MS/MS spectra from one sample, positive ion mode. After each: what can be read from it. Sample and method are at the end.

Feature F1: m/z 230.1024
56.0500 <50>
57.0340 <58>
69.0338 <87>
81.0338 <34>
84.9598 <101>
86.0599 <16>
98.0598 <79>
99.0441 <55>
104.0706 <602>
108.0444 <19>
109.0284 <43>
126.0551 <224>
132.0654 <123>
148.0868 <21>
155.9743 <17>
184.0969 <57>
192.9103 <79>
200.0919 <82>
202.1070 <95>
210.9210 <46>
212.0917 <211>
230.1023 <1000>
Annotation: Composition C10H16NO5+; not identified further. Observed at 3.4 min.
Peaks:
  230.1023 = C10H16NO5+ precursor
  212.0917 = C10H14NO4+ (loss of H2O)
  202.1070 = C9H16NO4+ (loss of CO)
  200.0919 = C9H14NO4+ (loss of CH2O)
  184.0969 = C9H14NO3+ (loss of CH2O2)
  132.0654 = C5H10NO3+ (loss of C5H6O2)
  126.0551 = C6H8NO2+
  109.0284 = C6H5O2+
  104.0706 = C4H10NO2+
  99.0441 = C5H7O2+
  98.0598 = C5H8NO+
  81.0338 = C5H5O+
  69.0338 = C4H5O+
  57.0340 = C3H5O+
  56.0500 = C3H6N+

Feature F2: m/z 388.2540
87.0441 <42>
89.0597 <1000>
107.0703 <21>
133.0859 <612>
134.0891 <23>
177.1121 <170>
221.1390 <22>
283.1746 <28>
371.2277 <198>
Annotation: Best structure, with high confidence: Octaethylene glycol, OCCOCCOCCOCCOCCOCCOCCOCCO (C16H34O9, [M+NH4]+). Class: Organooxygen compounds. Observed at 3.4 min.
Candidates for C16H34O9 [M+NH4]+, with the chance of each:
  Octaethylene glycol, OCCOCCOCCOCCOCCOCCOCCOCCO, p=0.91
  none of these, p=0.09
Peaks:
  371.2277 = C16H35O9+ (loss of NH3)
  89.0597 = C4H9O2+ (*CCOCCO)
  87.0441 = C4H7O2+

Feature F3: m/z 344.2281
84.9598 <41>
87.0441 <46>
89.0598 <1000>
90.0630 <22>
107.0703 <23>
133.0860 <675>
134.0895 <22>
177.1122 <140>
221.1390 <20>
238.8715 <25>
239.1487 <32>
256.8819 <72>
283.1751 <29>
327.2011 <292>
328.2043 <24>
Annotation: Best structure, with high confidence: heptaethylene glycol, OCCOCCOCCOCCOCCOCCOCCO (C14H30O8, [M+NH4]+). Class: Organooxygen compounds. Observed at 3.4 min.
Candidates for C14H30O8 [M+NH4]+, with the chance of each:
  heptaethylene glycol, OCCOCCOCCOCCOCCOCCOCCO, p=0.96
  none of these, p=0.04
Peaks:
  327.2011 = C14H31O8+ (loss of NH3)
  89.0598 = C4H9O2+ (*CCOCCO)
  87.0441 = C4H7O2+

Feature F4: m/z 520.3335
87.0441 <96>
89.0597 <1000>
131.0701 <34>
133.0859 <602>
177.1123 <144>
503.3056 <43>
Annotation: Level 2: undecaethylene glycol | C22H46O12 | [M+NH4]+ | OCCOCCOCCOCCOCCOCCOCCOCCOCCOCCOCCO. Observed at 3.4 min.
Peaks:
  503.3056 = C22H47O12+ (loss of NH3)
  131.0701 = C6H11O3+
  89.0597 = C4H9O2+ (*CCOCCO)
  87.0441 = C4H7O2+

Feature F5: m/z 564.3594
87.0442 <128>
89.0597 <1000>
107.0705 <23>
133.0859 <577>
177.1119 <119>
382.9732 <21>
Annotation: [M+NH4]+ of C24H50O13: dodecaethylene glycol, OCCOCCOCCOCCOCCOCCOCCOCCOCCOCCOCCOCCO, or an isomer much like it. Class: Organooxygen compounds. Observed at 3.4 min.
Candidates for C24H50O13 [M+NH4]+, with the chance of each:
  dodecaethylene glycol, OCCOCCOCCOCCOCCOCCOCCOCCOCCOCCOCCOCCO, p=0.48
  none of these, p=0.52
Peaks:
  89.0597 = C4H9O2+
  87.0442 = C4H7O2+

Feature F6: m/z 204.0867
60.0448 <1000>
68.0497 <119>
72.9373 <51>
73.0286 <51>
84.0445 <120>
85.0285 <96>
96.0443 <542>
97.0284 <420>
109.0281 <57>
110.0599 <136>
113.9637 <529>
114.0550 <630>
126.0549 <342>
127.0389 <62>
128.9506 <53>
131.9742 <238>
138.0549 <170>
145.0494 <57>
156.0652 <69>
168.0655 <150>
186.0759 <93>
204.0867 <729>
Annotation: Best ion formula, uncertain: C8H14NO5+. Observed at 3.4 min.
Peaks:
  204.0867 = C8H14NO5+ precursor
  186.0759 = C8H12NO4+ (loss of H2O)
  168.0655 = C8H10NO3+ (loss of 2 H2O)
  156.0652 = C7H10NO3+ (loss of CH4O2)
  145.0494 = C6H9O4+ (loss of C2H5NO)
  138.0549 = C7H8NO2+ (loss of CH6O3)
  127.0389 = C6H7O3+ (loss of C2H7NO2)
  126.0549 = C6H8NO2+ (loss of C2H6O3)
  114.0550 = C5H8NO2+ (loss of C3H6O3)
  110.0599 = C6H8NO+ (loss of C2H6O4)
  109.0281 = C6H5O2+ (loss of C2H9NO3)
  97.0284 = C5H5O2+
  96.0443 = C5H6NO+
  85.0285 = C4H5O2+
  84.0445 = C4H6NO+
  73.0286 = C3H5O2+
  68.0497 = C4H6N+
  60.0448 = C2H6NO+

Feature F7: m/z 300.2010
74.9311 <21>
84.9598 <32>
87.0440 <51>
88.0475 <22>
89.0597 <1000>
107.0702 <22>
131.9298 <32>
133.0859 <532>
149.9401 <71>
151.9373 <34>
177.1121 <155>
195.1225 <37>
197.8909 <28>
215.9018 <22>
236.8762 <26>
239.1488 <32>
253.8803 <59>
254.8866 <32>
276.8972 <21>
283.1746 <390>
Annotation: Best structure, with high confidence: Hexaethylene glycol, OCCOCCOCCOCCOCCOCCO (C12H26O7, [M+NH4]+). Class: Organooxygen compounds. Observed at 3.4 min.
Candidates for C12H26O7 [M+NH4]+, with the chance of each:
  Hexaethylene glycol, OCCOCCOCCOCCOCCOCCO, p=0.92
  none of these, p=0.08
Peaks:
  283.1746 = C12H27O7+ (loss of NH3)
  89.0597 = C4H9O2+ (*CCOCCO)
  87.0440 = C4H7O2+

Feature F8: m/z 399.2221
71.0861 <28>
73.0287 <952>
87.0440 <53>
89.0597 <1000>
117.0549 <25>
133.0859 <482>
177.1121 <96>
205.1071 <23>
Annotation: Ion C17H35O10+, likely [M+H]+ of C17H34O10; structure open. Observed at 3.4 min.
Candidates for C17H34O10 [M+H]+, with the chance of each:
  O=COCCOCCOCCOCCOCCOCCOCCOCCO (in silico), p=0.17
  O=C(O)CCOCCOCCOCCOCCOCCOCCOCCO, p=0.15
  none of these, p=0.68
Peaks:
  89.0597 = C4H9O2+
  87.0440 = C4H7O2+
  73.0287 = C3H5O2+

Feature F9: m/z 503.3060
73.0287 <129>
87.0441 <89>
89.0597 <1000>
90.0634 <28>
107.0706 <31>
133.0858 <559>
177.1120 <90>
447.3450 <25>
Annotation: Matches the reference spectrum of undecaethylene glycol. Formula C22H46O12, ion [M+H]+, structure OCCOCCOCCOCCOCCOCCOCCOCCOCCOCCOCCO. (Organic oxygen compounds > Organooxygen compounds). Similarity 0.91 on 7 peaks. Observed at 3.4 min.
Peaks:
  107.0706 = C4H11O3+ (*OCCOCCO)
  89.0597 = C4H9O2+ (*CCOCCO)
  87.0441 = C4H7O2+

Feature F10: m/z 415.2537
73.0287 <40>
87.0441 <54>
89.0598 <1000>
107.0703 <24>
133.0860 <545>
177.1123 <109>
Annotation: Tentative: Nonaethylene glycol (C18H38O10, [M+H]+), OCCOCCOCCOCCOCCOCCOCCOCCOCCO, or a close isomer. Belongs to Organooxygen compounds. Observed at 3.5 min.
Peaks:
  107.0703 = C4H11O3+
  89.0598 = C4H9O2+
  87.0441 = C4H7O2+

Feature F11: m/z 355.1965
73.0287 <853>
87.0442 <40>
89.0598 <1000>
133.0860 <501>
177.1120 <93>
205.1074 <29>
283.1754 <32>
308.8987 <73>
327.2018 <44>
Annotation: Ion C15H31O9+, likely [M+H]+ of C15H30O9; structure open. Class: Carboxylic acids and derivatives. Observed at 3.5 min.
Candidates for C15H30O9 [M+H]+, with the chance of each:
  O=COCCOCCOCCOCCOCCOCCOCCO (in silico), p=0.22
  none of these, p=0.78
Peaks:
  327.2018 = C14H31O8+ (loss of CO)
  89.0598 = C4H9O2+
  87.0442 = C4H7O2+
  73.0287 = C3H5O2+

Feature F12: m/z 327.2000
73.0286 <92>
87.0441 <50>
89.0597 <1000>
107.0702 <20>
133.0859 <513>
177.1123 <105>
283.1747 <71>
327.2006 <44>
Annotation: Best structure, with high confidence: heptaethylene glycol, OCCOCCOCCOCCOCCOCCOCCO (C14H30O8, [M+H]+). Class: Organooxygen compounds. Observed at 3.5 min.
Candidates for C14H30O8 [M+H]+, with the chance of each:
  heptaethylene glycol, OCCOCCOCCOCCOCCOCCOCCO, p=0.99
  none of these, p=0.01
Peaks:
  327.2006 = C14H31O8+ precursor
  283.1747 = C12H27O7+ (loss of C2H4O)
  89.0597 = C4H9O2+ (*CCOCCO)
  87.0441 = C4H7O2+
  73.0286 = C3H5O2+

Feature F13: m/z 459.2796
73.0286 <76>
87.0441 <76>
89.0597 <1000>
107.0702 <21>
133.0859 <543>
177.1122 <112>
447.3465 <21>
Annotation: Best structure, with high confidence: decaethylene glycol, OCCOCCOCCOCCOCCOCCOCCOCCOCCOCCO (C20H42O11, [M+H]+). Class: Organooxygen compounds. Observed at 3.5 min.
Candidates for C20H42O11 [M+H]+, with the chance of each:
  decaethylene glycol, OCCOCCOCCOCCOCCOCCOCCOCCOCCOCCO, p=0.92
  none of these, p=0.08
Peaks:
  89.0597 = C4H9O2+ (*CCOCCO)
  87.0441 = C4H7O2+
  73.0286 = C3H5O2+

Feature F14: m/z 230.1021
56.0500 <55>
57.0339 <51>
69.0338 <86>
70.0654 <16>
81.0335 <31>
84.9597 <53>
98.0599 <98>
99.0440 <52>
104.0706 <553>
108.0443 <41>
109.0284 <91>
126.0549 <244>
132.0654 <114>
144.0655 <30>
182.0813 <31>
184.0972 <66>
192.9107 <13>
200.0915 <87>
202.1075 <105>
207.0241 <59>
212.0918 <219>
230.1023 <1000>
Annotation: Composition C10H16NO5+; not identified further. Observed at 3.5 min.
Peaks:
  230.1023 = C10H16NO5+ precursor
  212.0918 = C10H14NO4+ (loss of H2O)
  202.1075 = C9H16NO4+ (loss of CO)
  200.0915 = C9H14NO4+ (loss of CH2O)
  184.0972 = C9H14NO3+ (loss of CH2O2)
  182.0813 = C9H12NO3+ (loss of CH4O2)
  144.0655 = C6H10NO3+ (loss of C4H6O2)
  132.0654 = C5H10NO3+ (loss of C5H6O2)
  126.0549 = C6H8NO2+
  109.0284 = C6H5O2+
  108.0443 = C6H6NO+
  104.0706 = C4H10NO2+
  99.0440 = C5H7O2+
  98.0599 = C5H8NO+
  81.0335 = C5H5O+
  69.0338 = C4H5O+
  57.0339 = C3H5O+
  56.0500 = C3H6N+

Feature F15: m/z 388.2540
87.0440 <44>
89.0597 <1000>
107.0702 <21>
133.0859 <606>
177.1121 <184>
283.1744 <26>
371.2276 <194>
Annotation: Best structure, with high confidence: Octaethylene glycol, OCCOCCOCCOCCOCCOCCOCCOCCO (C16H34O9, [M+NH4]+). Class: Organooxygen compounds. Observed at 3.5 min.
Candidates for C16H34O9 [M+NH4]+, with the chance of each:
  Octaethylene glycol, OCCOCCOCCOCCOCCOCCOCCOCCO, p=0.91
  none of these, p=0.09
Peaks:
  371.2276 = C16H35O9+ (loss of NH3)
  89.0597 = C4H9O2+ (*CCOCCO)
  87.0440 = C4H7O2+

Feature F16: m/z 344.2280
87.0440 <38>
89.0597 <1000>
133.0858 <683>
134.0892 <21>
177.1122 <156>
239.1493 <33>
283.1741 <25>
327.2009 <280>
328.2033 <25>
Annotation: Best structure, with high confidence: heptaethylene glycol, OCCOCCOCCOCCOCCOCCOCCO (C14H30O8, [M+NH4]+). Class: Organooxygen compounds. Observed at 3.5 min.
Candidates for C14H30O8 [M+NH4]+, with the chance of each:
  heptaethylene glycol, OCCOCCOCCOCCOCCOCCOCCO, p=0.96
  none of these, p=0.04
Peaks:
  327.2009 = C14H31O8+ (loss of NH3)
  89.0597 = C4H9O2+ (*CCOCCO)

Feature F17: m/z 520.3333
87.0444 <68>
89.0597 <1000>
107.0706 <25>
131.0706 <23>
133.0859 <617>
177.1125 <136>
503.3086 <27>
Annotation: undecaethylene glycol, C22H46O12, [M+NH4]+, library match (level 2). SMILES OCCOCCOCCOCCOCCOCCOCCOCCOCCOCCOCCO. Class: Organic oxygen compounds > Organooxygen compounds. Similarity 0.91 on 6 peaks. Observed at 3.6 min.
Peaks:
  131.0706 = C6H11O3+
  89.0597 = C4H9O2+ (*CCOCCO)
  87.0444 = C4H7O2+

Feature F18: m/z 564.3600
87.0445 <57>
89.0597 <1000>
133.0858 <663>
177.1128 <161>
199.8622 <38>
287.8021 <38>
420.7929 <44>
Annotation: [M+NH4]+ of C24H50O13: dodecaethylene glycol, OCCOCCOCCOCCOCCOCCOCCOCCOCCOCCOCCOCCO, or an isomer much like it. Class: Organooxygen compounds. Observed at 3.6 min.
Candidates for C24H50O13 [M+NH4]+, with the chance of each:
  dodecaethylene glycol, OCCOCCOCCOCCOCCOCCOCCOCCOCCOCCOCCOCCO, p=0.48
  none of these, p=0.52
Peaks:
  89.0597 = C4H9O2+
  87.0445 = C4H7O2+

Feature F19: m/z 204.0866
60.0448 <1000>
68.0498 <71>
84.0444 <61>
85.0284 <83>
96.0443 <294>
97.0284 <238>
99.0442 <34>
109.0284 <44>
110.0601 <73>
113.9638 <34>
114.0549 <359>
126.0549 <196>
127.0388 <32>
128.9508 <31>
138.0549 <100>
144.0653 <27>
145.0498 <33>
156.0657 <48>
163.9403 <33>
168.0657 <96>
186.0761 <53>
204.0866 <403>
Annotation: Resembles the [M+H-H2O]+ spectrum of Glucosamine (NC1C(O)OC(CO)C(O)C1O, m/z 162.0761); the precursor differs by +C2H2O. 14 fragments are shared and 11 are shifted. That gives C8H14NO5+. The formula is firmer than the structure. Observed at 3.6 min.
Peaks:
  204.0866 = C8H14NO5+ precursor
  186.0761 = C8H12NO4+ (loss of H2O)
  168.0657 = C8H10NO3+ (loss of 2 H2O)
  156.0657 = C7H10NO3+ (loss of CH4O2)
  145.0498 = C6H9O4+ (loss of C2H5NO)
  144.0653 = C6H10NO3+ (loss of C2H4O2)
  138.0549 = C7H8NO2+ (loss of CH6O3)
  127.0388 = C6H7O3+ (loss of C2H7NO2)
  126.0549 = C6H8NO2+ (loss of C2H6O3)
  114.0549 = C5H8NO2+ (loss of C3H6O3)
  110.0601 = C6H8NO+ (loss of C2H6O4)
  109.0284 = C6H5O2+ (loss of C2H9NO3)
  99.0442 = C5H7O2+
  97.0284 = C5H5O2+
  96.0443 = C5H6NO+
  85.0284 = C4H5O2+
  84.0444 = C4H6NO+
  68.0498 = C4H6N+
  60.0448 = C2H6NO+

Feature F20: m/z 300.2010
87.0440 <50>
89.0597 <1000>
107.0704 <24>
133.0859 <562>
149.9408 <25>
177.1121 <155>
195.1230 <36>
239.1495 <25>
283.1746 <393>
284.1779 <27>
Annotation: Best structure, with high confidence: Hexaethylene glycol, OCCOCCOCCOCCOCCOCCO (C12H26O7, [M+NH4]+). Class: Organooxygen compounds. Observed at 3.6 min.
Candidates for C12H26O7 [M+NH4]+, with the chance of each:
  Hexaethylene glycol, OCCOCCOCCOCCOCCOCCO, p=0.94
  none of these, p=0.06
Peaks:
  283.1746 = C12H27O7+ (loss of NH3)
  89.0597 = C4H9O2+ (*CCOCCO)
  87.0440 = C4H7O2+

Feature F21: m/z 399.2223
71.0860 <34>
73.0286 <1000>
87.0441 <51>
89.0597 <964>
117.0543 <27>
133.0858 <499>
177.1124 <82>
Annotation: Ion C17H35O10+, likely [M+H]+ of C17H34O10; structure open. Observed at 3.6 min.
Candidates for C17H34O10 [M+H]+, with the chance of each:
  O=COCCOCCOCCOCCOCCOCCOCCOCCO (in silico), p=0.17
  O=C(O)CCOCCOCCOCCOCCOCCOCCOCCO, p=0.15
  none of these, p=0.68
Peaks:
  89.0597 = C4H9O2+
  87.0441 = C4H7O2+
  73.0286 = C3H5O2+

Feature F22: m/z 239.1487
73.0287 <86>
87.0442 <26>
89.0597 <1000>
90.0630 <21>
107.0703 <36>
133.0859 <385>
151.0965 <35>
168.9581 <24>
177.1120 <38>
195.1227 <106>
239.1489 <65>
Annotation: Composition C10H23O6+; not identified further. Class: Organooxygen compounds. Observed at 3.6 min.
Peaks:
  239.1489 = C10H23O6+ precursor
  195.1227 = C8H19O5+ (loss of C2H4O)
  89.0597 = C4H9O2+
  73.0287 = C3H5O2+

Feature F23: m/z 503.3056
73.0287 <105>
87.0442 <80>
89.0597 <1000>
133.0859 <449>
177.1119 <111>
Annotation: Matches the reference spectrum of undecaethylene glycol. Formula C22H46O12, ion [M+H]+, structure OCCOCCOCCOCCOCCOCCOCCOCCOCCOCCOCCO. Class: Organic oxygen compounds / Organooxygen compounds. Observed at 3.6 min.
Peaks:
  89.0597 = C4H9O2+ (*CCOCCO)
  87.0442 = C4H7O2+

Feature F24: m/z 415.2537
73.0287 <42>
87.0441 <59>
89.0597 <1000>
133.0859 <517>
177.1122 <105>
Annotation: C18H38O10, [M+H]+: Nonaethylene glycol or an isomer (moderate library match). OCCOCCOCCOCCOCCOCCOCCOCCOCCO. Observed at 3.6 min.
Peaks:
  89.0597 = C4H9O2+
  87.0441 = C4H7O2+

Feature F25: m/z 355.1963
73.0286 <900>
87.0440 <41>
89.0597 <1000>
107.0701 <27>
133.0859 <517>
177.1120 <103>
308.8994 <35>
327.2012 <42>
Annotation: Ion C15H31O9+, likely [M+H]+ of C15H30O9; structure open. Class: Carboxylic acids and derivatives. Observed at 3.6 min.
Candidates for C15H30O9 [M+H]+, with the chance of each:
  O=COCCOCCOCCOCCOCCOCCOCCO (in silico), p=0.22
  none of these, p=0.78
Peaks:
  327.2012 = C14H31O8+ (loss of CO)
  89.0597 = C4H9O2+
  87.0440 = C4H7O2+
  73.0286 = C3H5O2+

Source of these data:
MS platform: Q Exactive
Study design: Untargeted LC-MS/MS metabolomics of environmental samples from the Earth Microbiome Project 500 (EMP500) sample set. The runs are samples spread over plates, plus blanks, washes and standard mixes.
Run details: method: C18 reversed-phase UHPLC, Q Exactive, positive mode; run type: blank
Data set: EMP 500 Metabolomics
